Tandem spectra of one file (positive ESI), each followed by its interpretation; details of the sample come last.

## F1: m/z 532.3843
{515.358, 44%} <C28H51O8+ (NH3 lost)>
{403.233, 40%} <C20H35O8+ (C8H19N lost)>
{321.243, 10%}
{277.216, 44%} <C18H29O2+>
{233.190, 30%} <C16H25O+>
{209.117, 15%} <C12H17O3+>
{191.106, 6%} <C12H15O2+>
{177.112, 18%}
{167.107, 6%} <C10H15O2+>
{165.091, 34%} <C10H13O2+>
{161.096, 5%} <C11H13O+>
{149.096, 9%} <C10H13O+>
{147.080, 17%} <C10H11O+>
{133.086, 80%}
{131.070, 5%} <C6H11O3+>
{121.065, 47%} <C8H9O+>
{109.101, 7%} <C8H13+>
{107.085, 6%} <C8H11+>
{104.107, 8%}
{93.070, 7%} <C7H9+>
{89.060, 100%}
{87.044, 11%} <C4H7O2+>
-> Ion formula C28H54NO8+; adduct and structure open. Elutes at 10.3 min.

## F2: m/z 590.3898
{590.393, 13%} <C30H56NO10+ (precursor)>
{461.238, 10%} <C22H37O10+ (C8H19N lost)>
{329.196, 4%} <C17H29O6+>
{321.242, 6%} <C20H33O3+>
{277.217, 31%} <C18H29O2+>
{235.116, 5%}
{233.190, 21%} <C16H25O+>
{209.118, 6%} <C12H17O3+>
{191.107, 4%}
{191.092, 5%} <C8H15O5+>
{184.074, 6%}
{175.097, 16%} <C8H15O4+>
{165.091, 16%} <C10H13O2+>
{147.081, 10%} <C10H11O+>
{147.065, 12%} <C6H11O4+>
{135.081, 7%} <C9H11O+>
{133.086, 15%} <C6H13O3+>
{131.070, 23%} <C6H11O3+>
{121.065, 19%} <C8H9O+>
{103.039, 100%} <C4H7O3+>
{89.060, 23%} <C4H9O2+>
{87.044, 54%} <C4H7O2+>
-> Likely formula C30H52O10 ([M+NH4]+, ion C30H56NO10+). Elutes at 10.2 min.
Chance of each structure for C30H52O10 [M+NH4]+: CC(C)(C)CC(C)(C)c1ccc(OCCOCCOCCOCCOCCOCCOCCOCC(=O)O)cc1 (in silico) (18%); CCCCCCCCc1ccc(OCCOCCOCCOCCOCCOCCOCCOCC(=O)O)cc1 (7%); none of these (75%)

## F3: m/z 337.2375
{337.237, 33%} <C20H33O4+ (precursor)>
{319.228, 24%} <C20H31O3+ (H2O lost)>
{305.211, 100%} <C19H29O3+ (CH4O lost)>
{221.154, 13%} <C14H21O2+ (C6H12O2 lost)>
{195.138, 12%} <C12H19O2+ (C8H14O2 lost)>
{171.117, 7%} <C13H15+ (C7H18O4 lost)>
{165.128, 8%} <C11H17O+ (C9H16O3 lost)>
{163.112, 26%} <C11H15O+ (C9H18O3 lost)>
{147.117, 7%} <C11H15+ (C9H18O4 lost)>
{135.081, 10%} <C9H11O+>
{133.101, 7%} <C10H13+>
{121.065, 20%} <C8H9O+>
{119.086, 7%} <C9H11+>
{109.102, 7%} <C8H13+>
{107.086, 14%} <C8H11+>
{105.070, 9%} <C8H9+>
{97.065, 7%} <C6H9O+>
{95.086, 11%} <C7H11+>
{95.049, 9%} <C6H7O+>
{93.070, 21%} <C7H9+>
{83.086, 8%} <C6H11+>
{81.070, 11%} <C6H9+>
-> Ion formula C20H33O4+; adduct and structure open. Elutes at 10.4 min.

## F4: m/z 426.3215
{363.253, 51%} <C22H35O4+ (C2H9NO lost)>
{345.243, 100%} <C22H33O3+ (C2H11NO2 lost)>
{317.249, 7%} <C21H33O2+ (C3H11NO3 lost)>
{289.217, 11%}
{245.175, 12%} <C13H25O4+ (C11H19NO lost)>
{217.143, 13%} <C11H21O4+>
{203.144, 6%} <C14H19O+>
{191.107, 9%} <C12H15O2+>
{177.127, 5%} <C12H17O+>
{175.112, 10%} <C12H15O+>
{165.127, 6%} <C11H17O+>
{163.148, 5%} <C12H19+>
{163.076, 9%} <C10H11O2+>
{153.127, 7%} <C10H17O+>
{149.096, 10%} <C10H13O+>
{137.096, 5%} <C9H13O+>
{135.117, 11%} <C10H15+>
{107.086, 7%} <C8H11+>
{97.065, 6%} <C6H9O+>
{95.086, 7%} <C7H11+>
{93.070, 5%} <C7H9+>
{81.070, 7%} <C6H9+>
-> Likely formula C24H40O5 ([M+NH4]+, ion C24H44NO5+). Elutes at 10.1 min.

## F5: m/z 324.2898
{324.290, 27%} <C20H38NO2+ (precursor)>
{307.263, 100%} <C20H35O2+ (NH3 lost)>
{289.253, 15%} <C20H33O+ (H2O + NH3 lost)>
{271.243, 8%} <C20H31+ (2 H2O + NH3 lost)>
{181.159, 7%} <C12H21O+ (C8H17NO lost)>
{165.128, 8%} <C11H17O+ (C9H21NO lost)>
{163.148, 6%} <C12H19+ (C8H19NO2 lost)>
{147.117, 22%} <C11H15+ (C9H23NO2 lost)>
{137.133, 11%} <C10H17+ (C10H21NO2 lost)>
{135.117, 9%} <C10H15+ (C10H23NO2 lost)>
{127.112, 17%} <C8H15O+ (C12H23NO lost)>
{123.117, 33%} <C9H15+>
{121.101, 13%} <C9H13+>
{119.086, 7%} <C9H11+>
{109.101, 60%} <C8H13+>
{107.086, 9%} <C8H11+>
{97.101, 11%} <C7H13+>
{95.086, 80%} <C7H11+>
{93.070, 8%} <C7H9+>
{91.054, 6%} <C7H7+>
{83.086, 12%} <C6H11+>
{81.070, 75%} <C6H9+>
-> Ion formula C20H38NO2+; adduct and structure open. Elutes at 10.5 min.

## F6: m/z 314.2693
{296.259, 100%} <C18H34NO2+ (H2O lost)>
{296.230, 12%}
{279.233, 12%} <C18H31O2+ (H2O + NH3 lost)>
{278.220, 16%}
{269.054, 7%}
{268.263, 20%} <C17H34NO+ (CH2O2 lost)>
{198.157, 10%}
{197.154, 5%} <C12H21O2+ (C6H15NO lost)>
{196.016, 7%}
{173.173, 10%}
{172.170, 12%} <C10H22NO+ (C8H14O2 lost)>
{143.163, 6%}
{142.159, 8%} <C9H20N+ (C9H16O3 lost)>
{130.159, 46%} <C8H20N+ (C10H16O3 lost)>
{128.144, 6%} <C8H18N+ (C10H18O3 lost)>
{121.101, 6%} <C9H13+ (C9H23NO3 lost)>
{119.085, 10%} <C9H11+ (C9H25NO3 lost)>
{109.101, 8%} <C8H13+>
{100.084, 8%}
{99.081, 21%} <C6H11O+>
{95.086, 11%} <C7H11+>
{81.070, 7%} <C6H9+>
-> Ion formula C18H36NO3+; adduct and structure open. Elutes at 9.9 min.

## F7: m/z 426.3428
{409.317, 18%} <C21H45O7+ (NH3 lost)>
{390.300, 23%}
{385.179, 7%}
{283.175, 20%} <C12H27O7+ (C9H21N lost)>
{215.200, 10%} <C13H27O2+>
{187.112, 6%} <C13H15O+>
{177.112, 22%} <C8H17O4+>
{175.148, 6%} <C13H19+>
{149.096, 7%} <C10H13O+>
{145.102, 6%} <C11H13+>
{135.117, 6%} <C10H15+>
{133.086, 57%} <C6H13O3+>
{123.117, 7%} <C9H15+>
{123.080, 6%} <C8H11O+>
{109.101, 11%} <C8H13+>
{109.065, 6%} <C7H9O+>
{107.085, 11%} <C8H11+>
{95.086, 11%} <C7H11+>
{93.070, 6%} <C7H9+>
{89.060, 100%} <C4H9O2+>
{85.101, 15%} <C6H13+>
{81.070, 14%} <C6H9+>
-> Likely formula C21H44O7 ([M+NH4]+, ion C21H48NO7+). Elutes at 9.9 min.
Chance of each structure for C21H44O7 [M+NH4]+: CCCCCCCCCOCCOCCOCCOCCOCCOCCO (49%); none of these (51%)

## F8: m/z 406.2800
{335.295, 8%}
{317.286, 6%}
{259.154, 34%} <C13H23O5+ (C7H17NO2 lost)>
{185.081, 89%} <C9H13O4+>
{179.143, 4%}
{161.131, 5%}
{157.013, 8%} <C6H5O5+>
{135.117, 5%} <C10H15+>
{133.101, 4%} <C10H13+>
{129.018, 100%} <C5H5O4+>
{123.117, 6%} <C9H15+>
{121.101, 8%} <C9H13+>
{111.008, 5%} <C5H3O3+>
{109.102, 11%} <C8H13+>
{107.085, 5%} <C8H11+>
{105.070, 5%} <C8H9+>
{97.101, 4%}
{97.065, 4%}
{95.086, 19%} <C7H11+>
{93.070, 4%} <C7H9+>
{83.086, 4%} <C6H11+>
{81.070, 13%} <C6H9+>
-> Likely formula C20H36O7 ([M+NH4]+, ion C20H40NO7+). Elutes at 10.5 min.
Chance of each structure for C20H36O7 [M+NH4]+: CCCCCCOC(=O)C(O)(CC(=O)OCCCC)CC(=O)OCCCC (28%); CCCCCCOC(=O)CC(O)(CC(=O)OCCCC)C(=O)OCCCC (in silico) (15%); tributyl 2-ethoxypropane-1,2,3-tricarboxylate, CCCCOC(=O)CC(CC(=O)OCCCC)(OCC)C(=O)OCCCC (4%); none of these (53%)

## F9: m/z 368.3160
{351.289, 53%} <C22H39O3+ (NH3 lost)>
{350.307, 42%}
{333.279, 100%} <C22H37O2+ (H2O + NH3 lost)>
{332.257, 8%}
{315.269, 9%} <C22H35O+ (2 H2O + NH3 lost)>
{226.181, 10%} <C13H24NO2+ (C9H18O lost)>
{173.133, 12%} <C13H17+ (C9H25NO3 lost)>
{149.133, 10%} <C11H17+>
{147.117, 8%} <C11H15+>
{135.117, 14%} <C10H15+>
{131.086, 8%} <C10H11+>
{127.112, 10%} <C8H15O+>
{123.117, 15%} <C9H15+>
{121.101, 19%} <C9H13+>
{109.101, 29%} <C8H13+>
{107.086, 18%} <C8H11+>
{95.086, 28%} <C7H11+>
{95.049, 9%} <C6H7O+>
{93.070, 17%} <C7H9+>
{83.086, 12%} <C6H11+>
{81.070, 37%} <C6H9+>
{79.054, 11%} <C6H7+>
-> Likely formula C22H38O3 ([M+NH4]+, ion C22H42NO3+). Elutes at 10.4 min.
Chance of each structure for C22H38O3 [M+NH4]+: 3,4-Dimethyl-5-pentyl-2-furanundecanoic acid, CCCCCc1oc(CCCCCCCCCCC(=O)O)c(C)c1C (11%); 11-(5-hexyl-4-methylfuran-2-yl)undecanoic acid, CCCCCCc1oc(CCCCCCCCCCC(=O)O)cc1C (3%); none of these (86%)

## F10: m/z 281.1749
{267.159, 53%} <C15H23O4+ (CH2 lost)>
{249.149, 51%} <C15H21O3+ (CH4O lost)>
{231.138, 8%} <C15H19O2+ (CH6O2 lost)>
{221.154, 9%} <C14H21O2+ (C2H4O2 lost)>
{213.127, 11%} <C15H17O+ (CH8O3 lost)>
{203.143, 13%} <C14H19O+ (C2H6O3 lost)>
{185.133, 10%} <C14H17+ (C2H8O4 lost)>
{175.148, 7%} <C13H19+ (C3H6O4 lost)>
{165.091, 2%}
{161.096, 4%}
{151.076, 4%}
{137.060, 100%} <C8H9O2+ (C8H16O2 lost)>
{135.081, 3%}
{125.060, 5%} <C7H9O2+ (C9H16O2 lost)>
{119.086, 4%} <C9H11+ (C7H14O4 lost)>
{111.044, 10%} <C6H7O2+ (C10H18O2 lost)>
{109.101, 3%}
{109.065, 4%}
{107.086, 13%} <C8H11+ (C8H14O4 lost)>
{95.086, 4%}
{81.070, 6%} <C6H9+>
{79.054, 4%} <C6H7+>
-> Ion formula C16H25O4+; adduct and structure open. Elutes at 10.1 min.

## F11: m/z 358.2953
{341.212, 42%}
{340.230, 39%}
{323.259, 63%} <C20H35O3+ (H2O + NH3 lost)>
{313.181, 45%}
{309.206, 37%}
{305.248, 44%} <C20H33O2+ (2 H2O + NH3 lost)>
{291.196, 51%}
{277.217, 34%} <C18H29O2+ (C2H11NO2 lost)>
{229.159, 60%}
{165.092, 37%} <C10H13O2+ (C10H27NO2 lost)>
{137.096, 41%} <C9H13O+>
{135.117, 37%} <C10H15+>
{131.086, 33%} <C10H11+>
{123.117, 51%} <C9H15+>
{123.081, 37%} <C8H11O+>
{121.101, 71%} <C9H13+>
{109.101, 66%} <C8H13+>
{107.086, 52%} <C8H11+>
{95.086, 100%} <C7H11+>
{93.070, 37%} <C7H9+>
{83.086, 33%} <C6H11+>
{81.070, 59%} <C6H9+>
-> Likely formula C20H36O4 ([M+NH4]+, ion C20H40NO4+). Elutes at 10.0 min.

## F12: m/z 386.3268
{386.327, 48%} <C22H44NO4+ (precursor)>
{350.306, 37%} <C22H40NO2+ (2 H2O lost)>
{333.279, 100%} <C22H37O2+ (2 H2O + NH3 lost)>
{258.208, 24%}
{228.196, 83%} <C13H26NO2+ (C9H18O2 lost)>
{226.180, 40%} <C13H24NO2+ (C9H20O2 lost)>
{223.169, 34%}
{214.181, 24%} <C12H24NO2+ (C10H20O2 lost)>
{207.102, 23%}
{193.158, 27%} <C13H21O+ (C9H23NO3 lost)>
{175.148, 45%} <C13H19+>
{147.117, 31%} <C11H15+>
{135.117, 27%} <C10H15+>
{133.101, 27%} <C10H13+>
{121.101, 45%} <C9H13+>
{119.086, 23%} <C9H11+>
{109.101, 61%} <C8H13+>
{107.086, 34%} <C8H11+>
{95.086, 73%} <C7H11+>
{93.070, 26%} <C7H9+>
{83.086, 32%} <C6H11+>
{81.070, 60%} <C6H9+>
-> Ion formula probably C22H44NO4+. Elutes at 9.9 min.

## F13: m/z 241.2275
{241.228, 14%} <C14H29N2O+ (precursor)>
{156.139, 23%} <C9H18NO+ (C5H11N lost)>
{112.076, 100%} <C6H10NO+ (C8H19N lost)>
{100.112, 1%}
{100.076, 3%}
{84.081, 1%}
-> Ion formula C14H29N2O+; adduct and structure open. Elutes at 10.4 min.
Chance of each structure for C14H28N2O [M+H]+: N,N-dibutylpiperidine-1-carboxamide, CCCCN(CCCC)C(=O)N1CCCCC1 (30%); none of these (70%)

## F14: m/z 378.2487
{259.154, 16%} <C13H23O5+ (C5H13NO2 lost)>
{213.076, 1%}
{185.081, 65%} <C9H13O4+ (C9H23NO3 lost)>
{157.013, 6%} <C6H5O5+>
{139.003, 4%}
{129.018, 100%} <C5H5O4+>
{111.008, 5%} <C5H3O3+>
-> Putatively Tributyl citrate (C18H32O7, [M+NH4]+): CCCCOC(=O)CC(O)(CC(=O)OCCCC)C(=O)OCCCC. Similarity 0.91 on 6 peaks. Elutes at 10.5 min.

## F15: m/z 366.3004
{366.300, 18%} <C22H40NO3+ (precursor)>
{349.274, 100%} <C22H37O3+ (NH3 lost)>
{334.311, 14%}
{331.264, 18%} <C22H35O2+ (H2O + NH3 lost)>
{321.280, 9%} <C21H37O2+ (CH3NO lost)>
{303.268, 25%} <C21H35O+ (CH5NO2 lost)>
{195.138, 5%} <C12H19O2+ (C10H21NO lost)>
{179.143, 8%} <C12H19O+ (C10H21NO2 lost)>
{127.112, 7%} <C8H15O+>
{123.117, 4%} <C9H15+>
{121.101, 6%} <C9H13+>
{113.096, 4%} <C7H13O+>
{109.101, 10%} <C8H13+>
{107.086, 6%} <C8H11+>
{95.086, 18%} <C7H11+>
{95.049, 5%} <C6H7O+>
{93.070, 5%} <C7H9+>
{89.060, 4%}
{85.101, 4%} <C6H13+>
{85.065, 4%} <C5H9O+>
{83.086, 6%} <C6H11+>
{81.070, 15%} <C6H9+>
-> Ion formula C22H40NO3+; adduct and structure open. Elutes at 10.4 min.

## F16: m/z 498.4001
{481.374, 18%} <C25H53O8+ (NH3 lost)>
{449.230, 4%}
{327.202, 16%} <C14H31O8+ (C11H25N lost)>
{287.258, 6%}
{283.175, 3%}
{243.232, 7%} <C15H31O2+>
{239.149, 3%}
{221.139, 4%}
{177.112, 18%} <C8H17O4+>
{133.086, 60%} <C6H13O3+>
{131.070, 6%} <C6H11O3+>
{117.091, 7%} <C6H13O2+>
{109.101, 3%}
{102.055, 22%}
{99.117, 3%}
{97.101, 4%}
{95.085, 4%}
{89.060, 100%} <C4H9O2+>
{87.044, 5%} <C4H7O2+>
{85.101, 20%} <C6H13+>
{83.086, 4%}
{81.070, 3%}
-> Ion formula C25H56NO8+; adduct and structure open. Elutes at 10.5 min.

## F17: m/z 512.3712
{512.372, 26%} <C25H55NO7P+ (precursor)>
{453.283, 29%}
{341.316, 1%}
{325.322, 3%}
{227.213, 2%}
{184.074, 13%} <C5H15NO4P+>
{181.027, 2%}
{159.117, 1%}
{147.117, 1%}
{133.086, 1%}
{125.000, 6%} <C2H6O4P+>
{119.086, 1%}
{109.102, 2%}
{107.086, 2%}
{104.107, 100%} <C5H14NO+>
{97.065, 1%}
{95.086, 2%}
{95.050, 1%}
{93.070, 2%}
{89.060, 1%}
{86.097, 9%} <C5H12N+>
{81.070, 2%}
-> Likely formula C25H54NO7P ([M+H]+, ion C25H55NO7P+). Elutes at 10.0 min.
Chance of each structure for C25H54NO7P [M+H]+: 1-O-(2-methoxyhexadecyl)-glycerol-3-phosphocholine, CCCCCCCCCCCCCCC(COCC(O)COP(=O)([O-])OCC[N+](C)(C)C)OC (24%); none of these (76%)

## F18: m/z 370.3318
{352.321, 40%} <C22H42NO2+ (H2O lost)>
{335.295, 100%} <C22H39O2+ (H2O + NH3 lost)>
{335.203, 21%}
{325.330, 42%}
{325.293, 34%}
{321.208, 30%}
{317.285, 27%} <C22H37O+ (2 H2O + NH3 lost)>
{308.267, 37%}
{233.154, 23%}
{227.128, 57%}
{165.091, 25%} <C10H13O2+>
{137.133, 20%} <C10H17+>
{135.117, 21%} <C10H15+>
{123.117, 44%} <C9H15+>
{121.101, 22%} <C9H13+>
{121.065, 41%} <C8H9O+>
{109.101, 54%} <C8H13+>
{97.101, 19%} <C7H13+>
{95.086, 90%} <C7H11+>
{93.070, 19%} <C7H9+>
{83.086, 22%} <C6H11+>
{81.070, 81%} <C6H9+>
-> Ion formula C22H44NO3+; adduct and structure open. Elutes at 10.5 min.

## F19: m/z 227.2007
{227.200, 100%} <C14H27O2+ (precursor)>
{210.186, 10%}
{209.154, 16%}
{191.179, 30%} <C14H23+ (2 H2O lost)>
{151.148, 14%} <C11H19+ (C3H8O2 lost)>
{149.132, 18%} <C11H17+ (C3H10O2 lost)>
{149.096, 11%}
{135.117, 29%}
{123.117, 25%} <C9H15+ (C5H12O2 lost)>
{123.081, 8%} <C8H11O+ (C6H16O lost)>
{121.101, 30%} <C9H13+ (C5H14O2 lost)>
{109.101, 44%} <C8H13+ (C6H14O2 lost)>
{109.065, 16%} <C7H9O+ (C7H18O lost)>
{107.086, 18%} <C8H11+ (C6H16O2 lost)>
{98.060, 21%}
{95.086, 84%} <C7H11+ (C7H16O2 lost)>
{93.070, 15%} <C7H9+ (C7H18O2 lost)>
{91.054, 13%} <C7H7+ (C7H20O2 lost)>
{90.977, 31%}
{83.086, 13%} <C6H11+ (C8H16O2 lost)>
{81.070, 31%} <C6H9+ (C8H18O2 lost)>
{79.054, 13%} <C6H7+ (C8H20O2 lost)>
-> Ion formula C14H27O2+; adduct and structure open. Elutes at 9.9 min.

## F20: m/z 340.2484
{322.245, 11%}
{305.248, 8%}
{305.211, 5%} <C19H29O3+ (H2O + NH3 lost)>
{295.191, 36%} <C17H27O4+ (C2H7N lost)>
{290.219, 11%}
{277.214, 5%}
{277.180, 100%} <C17H25O3+ (C2H9NO lost)>
{249.185, 10%} <C16H25O2+ (C3H9NO2 lost)>
{240.195, 5%}
{231.175, 8%} <C16H23O+ (C3H11NO3 lost)>
{203.179, 6%} <C15H23+ (C4H11NO4 lost)>
{165.128, 5%} <C11H17O+ (C8H17NO3 lost)>
{161.096, 5%} <C11H13O+ (C8H21NO3 lost)>
{137.060, 33%} <C8H9O2+>
{123.117, 5%} <C9H15+>
{121.101, 9%} <C9H13+>
{111.044, 6%} <C6H7O2+>
{109.101, 9%} <C8H13+>
{107.086, 6%} <C8H11+>
{95.086, 12%} <C7H11+>
{83.086, 5%} <C6H11+>
{81.070, 11%} <C6H9+>
-> Ion formula C19H34NO4+; adduct and structure open. Elutes at 9.9 min.

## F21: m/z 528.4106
{511.385, 9%} <C26H55O9+ (NH3 lost)>
{371.228, 9%} <C16H35O9+ (C10H23N lost)>
{298.309, 5%}
{229.217, 4%} <C14H29O2+>
{177.112, 19%} <C8H17O4+>
{159.117, 5%} <C12H15+>
{133.086, 58%} <C6H13O3+>
{131.085, 4%} <C10H11+>
{121.101, 5%} <C9H13+>
{119.086, 4%} <C9H11+>
{117.091, 6%} <C6H13O2+>
{109.065, 4%} <C7H9O+>
{107.086, 5%} <C8H11+>
{102.055, 6%}
{95.086, 7%} <C7H11+>
{93.070, 6%} <C7H9+>
{89.060, 100%} <C4H9O2+>
{87.044, 5%} <C4H7O2+>
{85.101, 18%} <C6H13+>
{83.086, 4%} <C6H11+>
{81.070, 6%} <C6H9+>
{79.055, 5%} <C6H7+>
-> Likely formula C26H54O9 ([M+NH4]+, ion C26H58NO9+). Elutes at 10.2 min.
Chance of each structure for C26H54O9 [M+NH4]+: CCCCCCCCCCOCCOCCOCCOCCOCCOCCOCCOCCO (46%); CC(C)CCCCCCCOCCOCCOCCOCCOCCOCCOCCOCCO (5%); none of these (49%)

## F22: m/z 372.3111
{354.337, 2%}
{327.078, 6%}
{309.243, 12%} <C19H33O3+ (C2H9NO lost)>
{305.211, 2%}
{297.279, 14%} <C19H37O2+ (C2H5NO2 lost)>
{295.172, 4%}
{283.264, 100%} <C18H35O2+ (C3H7NO2 lost)>
{269.267, 2%}
{181.122, 6%} <C11H17O2+ (C10H25NO2 lost)>
{165.091, 4%}
{135.081, 3%}
{134.118, 6%}
{123.117, 2%}
{121.102, 2%}
{116.107, 67%}
{109.101, 4%} <C8H13+>
{107.086, 3%}
{98.097, 47%}
{97.102, 2%}
{95.086, 6%} <C7H11+>
{83.086, 2%}
{81.070, 5%} <C6H9+>
-> Ion formula C21H42NO4+; adduct and structure open. Elutes at 10.1 min.

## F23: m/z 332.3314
{332.332, 83%} <C23H42N+ (precursor)>
{240.269, 3%}
{214.253, 1%}
{212.238, 22%} <C14H30N+ (C9H12 lost)>
{149.060, 1%}
{136.112, 6%} <C9H14N+ (C14H28 lost)>
{119.086, 100%} <C9H11+>
{117.070, 4%}
{95.086, 1%}
{91.054, 13%} <C7H7+>
-> Ion formula C23H42N+; adduct and structure open. Elutes at 10.0 min.

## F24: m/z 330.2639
{295.227, 38%} <C18H31O3+ (H2O + NH3 lost)>
{277.216, 51%} <C18H29O2+ (2 H2O + NH3 lost)>
{271.227, 9%} <C16H31O3+ (C2H5NO lost)>
{253.216, 3%}
{235.206, 4%}
{217.195, 2%}
{215.164, 14%} <C12H23O3+ (C6H13NO lost)>
{197.154, 34%} <C12H21O2+ (C6H15NO2 lost)>
{179.143, 4%} <C12H19O+ (C6H17NO3 lost)>
{161.133, 8%} <C12H17+ (C6H19NO4 lost)>
{151.148, 2%}
{135.117, 3%}
{133.101, 3%}
{121.101, 7%} <C9H13+>
{119.086, 2%}
{109.101, 3%}
{105.070, 2%}
{99.081, 100%} <C6H11O+>
{95.086, 8%} <C7H11+>
{93.070, 2%}
{83.086, 3%}
{81.070, 6%} <C6H9+>
-> Ion formula C18H36NO4+; adduct and structure open. Elutes at 10.0 min.

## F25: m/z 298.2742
{298.276, 48%} <C18H36NO2+ (precursor)>
{281.248, 35%} <C18H33O2+ (NH3 lost)>
{280.236, 31%}
{263.237, 46%} <C18H31O+ (H2O + NH3 lost)>
{253.252, 15%} <C17H33O+ (CH3NO lost)>
{245.227, 49%} <C18H29+ (2 H2O + NH3 lost)>
{161.133, 14%} <C12H17+ (C6H19NO2 lost)>
{155.143, 60%} <C10H19O+ (C8H17NO lost)>
{147.117, 17%} <C11H15+ (C7H21NO2 lost)>
{137.133, 29%} <C10H17+ (C8H19NO2 lost)>
{135.117, 17%} <C10H15+ (C8H21NO2 lost)>
{133.101, 18%} <C10H13+ (C8H23NO2 lost)>
{123.117, 36%} <C9H15+ (C9H21NO2 lost)>
{121.101, 24%} <C9H13+ (C9H23NO2 lost)>
{111.117, 24%} <C8H15+ (C10H21NO2 lost)>
{109.101, 55%} <C8H13+ (C10H23NO2 lost)>
{97.101, 50%} <C7H13+>
{95.086, 100%} <C7H11+>
{93.070, 17%} <C7H9+>
{85.101, 27%} <C6H13+>
{83.086, 49%} <C6H11+>
{81.070, 87%} <C6H9+>
-> Ion formula C18H36NO2+; adduct and structure open. Elutes at 10.4 min.

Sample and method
Source given for the study: Ocean Environmental Samples
Acquired on: Q Exactive
Method: Q Exactive LC-MS
Title: 220420 PlumesBlooms EnvMetabOrbi
Repository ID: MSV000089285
